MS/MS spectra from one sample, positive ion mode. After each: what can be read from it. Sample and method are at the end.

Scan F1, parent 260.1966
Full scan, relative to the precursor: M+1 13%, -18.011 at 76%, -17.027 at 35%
LOW (<10%) | 93.046	129.102 [C6H13N2O+]	137.089	158.832
MID (10-40%) | 86.097 [C5H12N+]	130.086 [C6H12NO2+]	147.113 [C6H15N2O2+]
HIGH (>40%) | 84.081 [C5H10N+]
Putatively H-Lys-Leu-OH (C12H25N3O3, [M+H]+): C(CC(C)C)(NC(=O)C(N)CCCCN)C(=O)O Could also be Lysyl-Isoleucine (CCC(C)C(NC(=O)C(N)CCCCN)C(=O)O). tR 15.6 min. Energy setting: 50.

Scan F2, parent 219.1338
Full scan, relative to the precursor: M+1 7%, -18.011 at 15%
MID (10-40%) | 183.966
HIGH (>40%) | 60.044 [C2H6NO+]	72.081 [C4H10N+]	74.060 [C3H8NO+]	86.096 [C5H12N+]
Ion C9H19N2O4+, likely [M+H]+ of C9H18N2O4; structure open. tR 15.6 min. Energy setting: 50.

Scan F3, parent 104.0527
LOW (<10%) | 57.034	58.065 [C3H8N+ (CH2S lost)]	67.077	74.060	79.022
HIGH (>40%) | 56.049 [C3H6N+ (CH4S lost)]	61.011 [C2H5S+ (C2H5N lost)]
Ion formula C4H10NS+; adduct and structure open. May be an in-source fragment. tR 15.6 min. Energy setting: 50.

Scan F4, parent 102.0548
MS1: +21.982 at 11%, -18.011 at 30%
LOW (<10%) | 80.942	84.045 [C4H6NO+ (H2O lost)]	102.055 [precursor]
HIGH (>40%) | 56.049 [C3H6N+ (CH2O2 lost)]
Ion formula C4H8NO2+; adduct and structure open. May be an in-source fragment. tR 15.6 min. Energy setting: 50.

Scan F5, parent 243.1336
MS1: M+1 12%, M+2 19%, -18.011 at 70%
MID (10-40%) | 70.065 [C4H8N+]	85.114	86.097 [C5H12N+]	98.061 [C5H8NO+]	140.151
HIGH (>40%) | 84.081 [C5H10N+]	98.096 [C6H12N+]
Ion formula C11H19N2O4+; adduct and structure open. tR 15.6 min. Energy setting: 50.

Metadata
Organism: Escherichia coli
Acquired on: Thermo Orbitrap Exploris 240
Sample: strain: clinical isolate; treatment: untreated growth control; material: culture supernatant; time: 2 h; sample source: E coli bacteria medium supernatant; timepoint: 2h
Title: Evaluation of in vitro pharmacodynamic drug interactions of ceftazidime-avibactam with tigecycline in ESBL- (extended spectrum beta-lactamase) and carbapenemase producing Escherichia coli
